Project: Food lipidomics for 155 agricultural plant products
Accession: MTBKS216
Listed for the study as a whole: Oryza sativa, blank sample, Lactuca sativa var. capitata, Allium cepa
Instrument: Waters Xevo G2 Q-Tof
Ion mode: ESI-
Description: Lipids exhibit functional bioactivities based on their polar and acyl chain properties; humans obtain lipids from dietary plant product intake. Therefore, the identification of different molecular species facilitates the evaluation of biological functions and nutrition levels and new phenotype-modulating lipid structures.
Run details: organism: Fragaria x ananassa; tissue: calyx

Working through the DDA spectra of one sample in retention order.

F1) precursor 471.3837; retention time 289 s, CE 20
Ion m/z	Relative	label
117.034	0.10	C8H5O-
118.043	0.15
119.049	0.15	C8H7O-
145.028	0.42	C9H5O2-
146.035	0.04
162.036	0.02
163.040	0.05	C9H7O3-
164.043	0.01
463.153	0.01
471.388	1.00	C31H51O3- (precursor)
Annotation: Ion formula C31H51O3-; adduct and structure open. Confidence 0.99.

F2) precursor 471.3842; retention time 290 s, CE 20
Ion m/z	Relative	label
117.034	0.10	C8H5O-
118.043	0.15
119.049	0.09	C8H7O-
120.055	0.01
145.029	0.35	C9H5O2-
146.034	0.02
147.040	0.01
162.032	0.03
163.039	0.05	C9H7O3-
471.383	1.00	C31H51O3- (precursor)
Annotation: Ion formula C31H51O3-; adduct and structure open. Confidence 0.99.

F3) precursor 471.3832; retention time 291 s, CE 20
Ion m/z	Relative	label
117.034	0.10	C8H5O-
118.042	0.20
119.049	0.10	C8H7O-
120.051	0.01
145.029	0.38	C9H5O2-
146.033	0.04
162.034	0.02
163.039	0.07	C9H7O3-
471.383	1.00	C31H51O3- (precursor)
Annotation: Ion formula C31H51O3-; adduct and structure open. Confidence 0.99.

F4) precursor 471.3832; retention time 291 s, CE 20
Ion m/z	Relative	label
117.034	0.09	C8H5O-
118.042	0.14
119.049	0.09	C8H7O-
120.055	0.01
145.029	0.34	C9H5O2-
146.032	0.04
162.029	0.02
163.040	0.07	C9H7O3-
471.384	1.00	C31H51O3- (precursor)
Annotation: Ion formula C31H51O3-; adduct and structure open. Confidence 0.99.

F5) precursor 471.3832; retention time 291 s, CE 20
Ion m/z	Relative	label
117.034	0.09	C8H5O-
118.042	0.15
119.048	0.11
120.052	0.01
145.029	0.38	C9H5O2-
146.032	0.05
162.032	0.02
163.039	0.06	C9H7O3-
471.383	1.00	C31H51O3- (precursor)
Annotation: Ion formula C31H51O3-; adduct and structure open. Confidence 0.99.

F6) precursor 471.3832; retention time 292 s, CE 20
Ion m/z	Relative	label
117.035	0.07	C8H5O-
118.042	0.14
119.049	0.09	C8H7O-
145.029	0.34	C9H5O2-
146.032	0.03
162.034	0.02
163.039	0.05	C9H7O3-
471.383	1.00	C31H51O3- (precursor)
Annotation: Ion formula C31H51O3-; adduct and structure open. Class: Cinnamic acids and derivatives. Confidence 0.99.

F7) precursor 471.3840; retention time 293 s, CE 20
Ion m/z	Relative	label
117.034	0.09	C8H5O-
118.042	0.13
119.049	0.09	C8H7O-
120.053	0.01
145.029	0.34	C9H5O2-
146.032	0.04
162.033	0.02
163.041	0.06	C9H7O3-
471.384	1.00	C31H51O3- (precursor)
Annotation: Ion formula C31H51O3-; adduct and structure open. Class: Cinnamic acids and derivatives. Confidence 0.99.

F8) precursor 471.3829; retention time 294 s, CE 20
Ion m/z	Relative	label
117.034	0.08	C8H5O-
118.042	0.14
119.049	0.09	C8H7O-
120.053	0.01
145.029	0.37	C9H5O2-
146.032	0.04
162.031	0.02
163.039	0.06	C9H7O3-
164.040	0.01
471.383	1.00	C31H51O3- (precursor)
Annotation: Ion formula C31H51O3-; adduct and structure open. Confidence 0.99.

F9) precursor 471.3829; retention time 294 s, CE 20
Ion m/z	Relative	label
117.033	0.08	C8H5O-
118.041	0.14
119.049	0.08	C8H7O-
120.053	0.01
145.029	0.33	C9H5O2-
146.033	0.04
162.031	0.03
163.039	0.05	C9H7O3-
164.041	0.01
471.382	1.00	C31H51O3- (precursor)
Annotation: Ion formula C31H51O3-; adduct and structure open. Confidence 0.99.

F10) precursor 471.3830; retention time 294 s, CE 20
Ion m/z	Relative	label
117.034	0.10	C8H5O-
118.041	0.14
119.049	0.08	C8H7O-
120.050	0.01
145.028	0.34	C9H5O2-
146.023	0.01
146.032	0.04
162.032	0.01
163.039	0.06	C9H7O3-
471.383	1.00	C31H51O3- (precursor)
Annotation: Ion formula C31H51O3-; adduct and structure open. Confidence 0.99.

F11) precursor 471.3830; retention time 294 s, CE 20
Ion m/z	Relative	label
117.034	0.08	C8H5O-
118.041	0.15
119.049	0.09	C8H7O-
145.029	0.35	C9H5O2-
146.032	0.04
147.042	0.01
162.033	0.03
163.040	0.05	C9H7O3-
471.383	1.00	C31H51O3- (precursor)
Annotation: Ion formula C31H51O3-; adduct and structure open. Confidence 0.99.

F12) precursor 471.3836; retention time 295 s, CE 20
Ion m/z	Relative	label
117.034	0.08	C8H5O-
118.042	0.14
119.048	0.09
120.052	0.01
145.029	0.40	C9H5O2-
146.033	0.03
162.031	0.02
163.037	0.04
164.045	0.01
471.384	1.00	C31H51O3- (precursor)
Annotation: Ion formula C31H51O3-; adduct and structure open. Class: Cinnamic acids and derivatives. Confidence 0.99.

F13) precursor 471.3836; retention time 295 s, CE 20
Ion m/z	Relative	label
117.034	0.08	C8H5O-
118.043	0.12
119.050	0.09	C8H7O-
120.049	0.02
145.029	0.31	C9H5O2-
146.033	0.03
147.042	0.01
162.032	0.02
163.041	0.05	C9H7O3-
471.384	1.00	C31H51O3- (precursor)
Annotation: Ion formula C31H51O3-; adduct and structure open. Confidence 0.99.

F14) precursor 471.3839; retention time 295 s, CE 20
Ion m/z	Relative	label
117.033	0.08	C8H5O-
118.041	0.14
119.049	0.11	C8H7O-
120.052	0.01
145.029	0.34	C9H5O2-
146.032	0.03
162.032	0.03
163.038	0.06
164.038	0.01
471.383	1.00	C31H51O3- (precursor)
Annotation: Ion formula C31H51O3-; adduct and structure open. Confidence 0.99.

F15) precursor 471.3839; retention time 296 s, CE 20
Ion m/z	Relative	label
117.035	0.10	C8H5O-
118.040	0.17
119.050	0.11	C8H7O-
145.029	0.38	C9H5O2-
146.033	0.04
146.053	0.01
162.030	0.03
163.040	0.05	C9H7O3-
304.092	0.01
471.383	1.00	C31H51O3- (precursor)
Annotation: Ion formula C31H51O3-; adduct and structure open. Confidence 0.99.

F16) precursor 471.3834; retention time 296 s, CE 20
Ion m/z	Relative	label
117.034	0.06	C8H5O-
118.042	0.14
119.048	0.08
145.028	0.35	C9H5O2-
145.094	0.01
146.031	0.02
162.034	0.01
163.040	0.06	C9H7O3-
471.383	1.00	C31H51O3- (precursor)
Annotation: Ion formula C31H51O3-; adduct and structure open. Class: Cinnamic acids and derivatives. Confidence 0.99.

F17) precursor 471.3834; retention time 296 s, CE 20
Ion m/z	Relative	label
117.031	0.06
118.041	0.17
119.049	0.09	C8H7O-
120.050	0.01
145.028	0.32	C9H5O2-
146.034	0.03
162.030	0.01
163.042	0.05
471.383	1.00	C31H51O3- (precursor)
Annotation: Ion formula C31H51O3-; adduct and structure open. Class: Cinnamic acids and derivatives. Confidence 0.99.

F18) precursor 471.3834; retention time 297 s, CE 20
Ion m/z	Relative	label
117.034	0.08	C8H5O-
118.040	0.17
119.047	0.08
120.051	0.01
145.030	0.41	C9H5O2-
146.031	0.05
162.032	0.04
163.040	0.05	C9H7O3-
471.382	1.00	C31H51O3- (precursor)
Annotation: Ion formula C31H51O3-; adduct and structure open. Class: Cinnamic acids and derivatives. Confidence 0.99.

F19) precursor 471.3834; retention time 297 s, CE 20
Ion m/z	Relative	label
117.034	0.08	C8H5O-
118.042	0.13
119.045	0.08
120.054	0.01
145.029	0.29	C9H5O2-
146.029	0.02
162.031	0.02
163.041	0.06	C9H7O3-
227.000	0.01
471.383	1.00	C31H51O3- (precursor)
Annotation: Ion formula C31H51O3-; adduct and structure open. Confidence 0.99.

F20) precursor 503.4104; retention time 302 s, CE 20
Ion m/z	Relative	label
125.024	0.02
315.307	0.02
417.410	0.04	C29H53O- (C3H2O3 lost)
419.386	0.08	C28H51O2- (C4H4O2 lost)
419.467	0.02
420.391	0.02
459.419	0.44	C31H55O2- (CO2 lost)
460.423	0.16
461.424	0.03
503.409	1.00	C32H55O4- (precursor)
Annotation: C32H55O4-; most likely C32H56O4 as [M-H]-. No structure assigned. Confidence 0.98.
Chance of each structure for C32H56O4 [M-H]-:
- 1-(2,4,6-trihydroxyphenyl)hexacosan-1-one, CCCCCCCCCCCCCCCCCCCCCCCCCC(=O)c1c(O)cc(O)cc1O 0.46
- not listed 0.54

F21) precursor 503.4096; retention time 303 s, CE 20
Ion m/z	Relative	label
125.025	0.02	C6H5O3-
417.410	0.08	C29H53O- (C3H2O3 lost)
418.410	0.03
419.389	0.08	C28H51O2- (C4H4O2 lost)
420.397	0.03
459.421	0.51	C31H55O2- (CO2 lost)
459.510	0.02
460.423	0.19
485.399	0.03	C32H53O3- (H2O lost)
503.410	1.00	C32H55O4- (precursor)
Annotation: C32H55O4-; most likely C32H56O4 as [M-H]-. No structure assigned. Confidence 0.97.
Chance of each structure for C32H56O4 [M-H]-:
- 1-(2,4,6-trihydroxyphenyl)hexacosan-1-one, CCCCCCCCCCCCCCCCCCCCCCCCCC(=O)c1c(O)cc(O)cc1O 0.46
- not listed 0.54

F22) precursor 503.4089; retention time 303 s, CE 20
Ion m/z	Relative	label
125.022	0.05
417.409	0.07	C29H53O- (C3H2O3 lost)
418.414	0.02
419.388	0.09	C28H51O2- (C4H4O2 lost)
420.393	0.05
459.419	0.52	C31H55O2- (CO2 lost)
460.422	0.19
461.436	0.03
485.396	0.03	C32H53O3- (H2O lost)
503.409	1.00	C32H55O4- (precursor)
Annotation: C32H55O4-; most likely C32H56O4 as [M-H]-. No structure assigned. Confidence 0.98.
Chance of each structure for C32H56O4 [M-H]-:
- 1-(2,4,6-trihydroxyphenyl)hexacosan-1-one, CCCCCCCCCCCCCCCCCCCCCCCCCC(=O)c1c(O)cc(O)cc1O 0.46
- not listed 0.54

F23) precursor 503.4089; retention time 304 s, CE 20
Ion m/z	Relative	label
125.022	0.03
150.998	0.02
417.411	0.06	C29H53O- (C3H2O3 lost)
418.408	0.03
419.389	0.07	C28H51O2- (C4H4O2 lost)
420.395	0.03
459.419	0.47	C31H55O2- (CO2 lost)
460.422	0.18
461.428	0.03
503.410	1.00	C32H55O4- (precursor)
Annotation: C32H55O4-; most likely C32H56O4 as [M-H]-. No structure assigned. Class: Organooxygen compounds. Confidence 0.98.
Chance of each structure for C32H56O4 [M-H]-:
- 1-(2,4,6-trihydroxyphenyl)hexacosan-1-one, CCCCCCCCCCCCCCCCCCCCCCCCCC(=O)c1c(O)cc(O)cc1O 0.46
- not listed 0.54

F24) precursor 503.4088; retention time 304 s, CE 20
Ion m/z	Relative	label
122.034	0.01
125.025	0.05	C6H5O3-
417.407	0.05	C29H53O- (C3H2O3 lost)
418.414	0.02
419.389	0.11	C28H51O2- (C4H4O2 lost)
420.387	0.04
459.419	0.49	C31H55O2- (CO2 lost)
460.421	0.18
461.427	0.04
503.410	1.00	C32H55O4- (precursor)
Annotation: C32H55O4-; most likely C32H56O4 as [M-H]-. No structure assigned. Confidence 0.98.
Chance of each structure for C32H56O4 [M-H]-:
- 1-(2,4,6-trihydroxyphenyl)hexacosan-1-one, CCCCCCCCCCCCCCCCCCCCCCCCCC(=O)c1c(O)cc(O)cc1O 0.46
- not listed 0.54

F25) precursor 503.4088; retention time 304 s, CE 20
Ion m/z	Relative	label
125.024	0.03	C6H5O3-
417.409	0.05	C29H53O- (C3H2O3 lost)
418.413	0.02
419.388	0.10	C28H51O2- (C4H4O2 lost)
420.393	0.03
459.418	0.46	C31H55O2- (CO2 lost)
460.425	0.17
461.423	0.03
485.394	0.03
503.409	1.00	C32H55O4- (precursor)
Annotation: C32H55O4-; most likely C32H56O4 as [M-H]-. No structure assigned. Class: Organooxygen compounds. Confidence 0.98.
Chance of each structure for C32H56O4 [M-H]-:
- 1-(2,4,6-trihydroxyphenyl)hexacosan-1-one, CCCCCCCCCCCCCCCCCCCCCCCCCC(=O)c1c(O)cc(O)cc1O 0.46
- not listed 0.54

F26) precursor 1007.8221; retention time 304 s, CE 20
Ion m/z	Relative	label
222.902	0.04
277.208	0.03
501.495	0.09
503.410	1.00	C32H55O4-
504.416	0.26
505.421	0.05
Annotation: C64H111O8-; most likely C32H56O4 as [2M-H]-. No structure assigned. Another ion of the same compound would help confirm this. Confidence 0.91.

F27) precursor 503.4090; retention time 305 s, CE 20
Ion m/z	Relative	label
122.037	0.01
125.024	0.05	C6H5O3-
417.408	0.05	C29H53O- (C3H2O3 lost)
418.413	0.03
419.388	0.09	C28H51O2- (C4H4O2 lost)
420.396	0.02
459.420	0.49	C31H55O2- (CO2 lost)
460.425	0.14
461.427	0.03
503.410	1.00	C32H55O4- (precursor)
Annotation: C32H55O4-; most likely C32H56O4 as [M-H]-. No structure assigned. Confidence 0.98.
Chance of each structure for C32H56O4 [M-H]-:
- 1-(2,4,6-trihydroxyphenyl)hexacosan-1-one, CCCCCCCCCCCCCCCCCCCCCCCCCC(=O)c1c(O)cc(O)cc1O 0.46
- not listed 0.54

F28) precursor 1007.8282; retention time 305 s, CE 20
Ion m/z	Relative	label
436.909	0.05
439.758	0.06
503.396	1.00	C28H55O7-
503.427	0.71
504.415	0.51
505.415	0.08
555.128	0.05
637.164	0.04
878.573	0.15
890.405	0.07
Annotation: Ion formula C64H111O8-; adduct and structure open. Another ion of the same compound would help confirm this. Confidence 0.97.

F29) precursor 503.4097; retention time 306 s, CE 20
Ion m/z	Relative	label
125.024	0.02	C6H5O3-
417.409	0.06	C29H53O- (C3H2O3 lost)
418.423	0.02
419.392	0.08	C28H51O2- (C4H4O2 lost)
420.390	0.04
459.419	0.47	C31H55O2- (CO2 lost)
460.423	0.19
461.422	0.03
485.399	0.02
503.409	1.00	C32H55O4- (precursor)
Annotation: C32H55O4-; most likely C32H56O4 as [M-H]-. No structure assigned. Class: Organooxygen compounds. Confidence 0.98.
Chance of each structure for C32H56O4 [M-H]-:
- 1-(2,4,6-trihydroxyphenyl)hexacosan-1-one, CCCCCCCCCCCCCCCCCCCCCCCCCC(=O)c1c(O)cc(O)cc1O 0.46
- not listed 0.54

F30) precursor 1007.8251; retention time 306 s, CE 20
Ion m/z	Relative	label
424.369	0.05
460.425	0.06
503.354	0.09
503.412	1.00	C32H55O4-
504.419	0.85
965.565	0.04
Annotation: C64H111O8-; most likely C32H56O4 as [2M-H]-. No structure assigned. Another ion of the same compound would help confirm this. Confidence 0.92.

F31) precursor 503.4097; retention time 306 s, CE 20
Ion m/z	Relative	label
125.024	0.04	C6H5O3-
417.410	0.04	C29H53O- (C3H2O3 lost)
418.415	0.02
419.388	0.08	C28H51O2- (C4H4O2 lost)
420.389	0.03
459.418	0.43	C31H55O2- (CO2 lost)
459.651	0.01
460.423	0.14
461.423	0.03
503.409	1.00	C32H55O4- (precursor)
Annotation: C32H55O4-; most likely C32H56O4 as [M-H]-. No structure assigned. Confidence 0.98.
Chance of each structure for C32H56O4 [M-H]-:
- 1-(2,4,6-trihydroxyphenyl)hexacosan-1-one, CCCCCCCCCCCCCCCCCCCCCCCCCC(=O)c1c(O)cc(O)cc1O 0.46
- not listed 0.54

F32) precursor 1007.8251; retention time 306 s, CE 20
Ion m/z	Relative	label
503.413	1.00	C32H55O4-
503.506	0.05
503.607	0.07
504.418	0.44
505.412	0.05	C28H57O7-
677.042	0.04
Annotation: C64H111O8-; most likely C32H56O4 as [2M-H]-. No structure assigned. Class: Organooxygen compounds. Another ion of the same compound would help confirm this. Confidence 0.92.

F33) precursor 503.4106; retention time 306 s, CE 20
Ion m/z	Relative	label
125.025	0.02	C6H5O3-
417.410	0.06	C29H53O- (C3H2O3 lost)
419.390	0.07	C28H51O2- (C4H4O2 lost)
420.393	0.02
459.420	0.45	C31H55O2- (CO2 lost)
460.424	0.18
460.536	0.01
461.423	0.02
485.403	0.01
503.410	1.00	C32H55O4- (precursor)
Annotation: C32H55O4-; most likely C32H56O4 as [M-H]-. No structure assigned. Class: Organooxygen compounds. Confidence 0.98.
Chance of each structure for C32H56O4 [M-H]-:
- 1-(2,4,6-trihydroxyphenyl)hexacosan-1-one, CCCCCCCCCCCCCCCCCCCCCCCCCC(=O)c1c(O)cc(O)cc1O 0.46
- not listed 0.54

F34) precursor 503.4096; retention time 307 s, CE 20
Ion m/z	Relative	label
122.036	0.01
417.412	0.06	C29H53O- (C3H2O3 lost)
418.383	0.02
418.414	0.02
419.388	0.07	C28H51O2- (C4H4O2 lost)
420.383	0.01
459.421	0.46	C31H55O2- (CO2 lost)
460.421	0.14
461.426	0.04
503.410	1.00	C32H55O4- (precursor)
Annotation: C32H55O4-; most likely C32H56O4 as [M-H]-. No structure assigned. Confidence 0.98.
Chance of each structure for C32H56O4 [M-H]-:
- 1-(2,4,6-trihydroxyphenyl)hexacosan-1-one, CCCCCCCCCCCCCCCCCCCCCCCCCC(=O)c1c(O)cc(O)cc1O 0.46
- not listed 0.54

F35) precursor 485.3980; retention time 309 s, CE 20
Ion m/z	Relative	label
117.039	0.03
118.040	0.08
119.047	0.06
145.029	0.39	C9H5O2-
145.085	0.01
146.031	0.07
162.033	0.01
163.037	0.03
478.198	0.02
485.400	1.00	C32H53O3- (precursor)
Annotation: Ion formula C32H53O3-; adduct and structure open. Another ion of the same compound would help confirm this. Confidence 0.97.

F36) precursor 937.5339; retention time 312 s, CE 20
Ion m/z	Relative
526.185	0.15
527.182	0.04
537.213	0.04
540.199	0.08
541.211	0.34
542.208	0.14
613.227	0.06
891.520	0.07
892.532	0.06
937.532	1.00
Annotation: No confident match or formula.

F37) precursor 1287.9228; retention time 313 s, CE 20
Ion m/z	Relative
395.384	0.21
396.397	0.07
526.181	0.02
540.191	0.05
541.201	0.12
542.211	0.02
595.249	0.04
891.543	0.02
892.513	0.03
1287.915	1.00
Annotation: Not annotated.

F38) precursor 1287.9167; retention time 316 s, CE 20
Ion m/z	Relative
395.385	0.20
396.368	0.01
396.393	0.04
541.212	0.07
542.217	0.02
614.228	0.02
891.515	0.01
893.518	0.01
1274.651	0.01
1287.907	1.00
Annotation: No annotation.
